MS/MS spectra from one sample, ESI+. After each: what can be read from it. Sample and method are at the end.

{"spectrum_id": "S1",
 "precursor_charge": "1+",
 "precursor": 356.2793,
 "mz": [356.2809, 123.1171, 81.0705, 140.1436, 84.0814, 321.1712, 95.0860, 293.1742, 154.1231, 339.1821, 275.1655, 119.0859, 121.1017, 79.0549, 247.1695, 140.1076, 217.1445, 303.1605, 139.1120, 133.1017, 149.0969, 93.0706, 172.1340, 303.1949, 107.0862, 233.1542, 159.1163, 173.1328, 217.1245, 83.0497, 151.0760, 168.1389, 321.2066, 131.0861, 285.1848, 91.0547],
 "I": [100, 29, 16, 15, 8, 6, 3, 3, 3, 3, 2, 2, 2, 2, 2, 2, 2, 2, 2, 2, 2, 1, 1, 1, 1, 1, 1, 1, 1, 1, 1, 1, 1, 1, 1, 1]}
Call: Ion C20H38NO4+, likely [M+H]+ of C20H37NO4; structure open. Class: Fatty Acyls. Estimated probability 0.97. RT = 7.6 min.
Peaks: m/z 79.0549 C6H7+ | m/z 81.0705 C6H9+ | m/z 84.0814 C5H10N+ | m/z 93.0706 C7H9+ | m/z 95.0860 C7H11+ | m/z 107.0862 C8H11+ | m/z 119.0859 C9H11+ | m/z 121.1017 C9H13+ | m/z 123.1171 C9H15+ | m/z 139.1120 C9H15O+ | m/z 140.1076 C8H14NO+ | m/z 140.1436 C9H18N+ | m/z 149.0969 C10H13O+ | m/z 154.1231 C9H16NO+ | m/z 172.1340 C9H18NO2+ | m/z 173.1328 C13H17+ | m/z 217.1445 C11H21O4+ | m/z 356.2809 C20H38NO4+ precursor

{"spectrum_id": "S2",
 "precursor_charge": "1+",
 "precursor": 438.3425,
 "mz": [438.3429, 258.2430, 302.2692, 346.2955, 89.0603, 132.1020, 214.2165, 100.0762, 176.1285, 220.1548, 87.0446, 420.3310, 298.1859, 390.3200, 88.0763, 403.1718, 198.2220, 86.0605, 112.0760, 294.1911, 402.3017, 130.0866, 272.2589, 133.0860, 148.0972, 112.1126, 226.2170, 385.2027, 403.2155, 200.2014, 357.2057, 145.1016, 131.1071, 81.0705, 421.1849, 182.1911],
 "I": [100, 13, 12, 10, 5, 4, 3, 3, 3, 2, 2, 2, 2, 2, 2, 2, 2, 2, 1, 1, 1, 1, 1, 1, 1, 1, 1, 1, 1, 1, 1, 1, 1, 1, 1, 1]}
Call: Level 4: C22H47NO7 | [M+H]+. RT = 7.6 min.
Peaks: m/z 81.0705 C6H9+ | m/z 86.0605 C4H8NO+ | m/z 87.0446 C4H7O2+ | m/z 88.0763 C4H10NO+ | m/z 89.0603 C4H9O2+ | m/z 100.0762 C5H10NO+ | m/z 112.0760 C6H10NO+ | m/z 112.1126 C7H14N+ | m/z 130.0866 C6H12NO2+ | m/z 131.1071 C7H15O2+ | m/z 132.1020 C6H14NO2+ | m/z 145.1016 C11H13+ | m/z 148.0972 C6H14NO3+ | m/z 176.1285 C8H18NO3+ | m/z 182.1911 C12H24N+ | m/z 198.2220 C13H28N+ | m/z 200.2014 C12H26NO+ | m/z 214.2165 C13H28NO+ | m/z 220.1548 C10H22NO4+ | m/z 226.2170 C14H28NO+ | m/z 258.2430 C15H32NO2+ | m/z 272.2589 C16H34NO2+ | m/z 294.1911 C13H28NO6+ | m/z 302.2692 C17H36NO3+ | m/z 346.2955 C19H40NO4+ | m/z 438.3429 C22H48NO7+ precursor

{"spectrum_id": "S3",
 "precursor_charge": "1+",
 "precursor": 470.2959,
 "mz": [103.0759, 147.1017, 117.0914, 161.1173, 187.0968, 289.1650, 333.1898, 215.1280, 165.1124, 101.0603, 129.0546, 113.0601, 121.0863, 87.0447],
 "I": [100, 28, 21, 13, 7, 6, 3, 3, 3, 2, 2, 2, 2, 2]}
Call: Ion C21H44NO10+, likely [M+NH4]+ of C21H40O10; structure open. Estimated probability 0.99. RT = 7.6 min.
Peaks: m/z 103.0759 C5H11O2+ | m/z 117.0914 C6H13O2+ | m/z 147.1017 C7H15O3+ | m/z 161.1173 C8H17O3+ | m/z 187.0968 C9H15O4+

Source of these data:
Source given for the study: environmental samples
Mass spectrometer: Q Exactive
Preparation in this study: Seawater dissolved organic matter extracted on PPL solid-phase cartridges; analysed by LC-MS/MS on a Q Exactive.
Sample: setting: coastal survey (MBHUI); material: seawater dissolved organic matter (PPL extract); extract: PPL solid phase extraction
Project: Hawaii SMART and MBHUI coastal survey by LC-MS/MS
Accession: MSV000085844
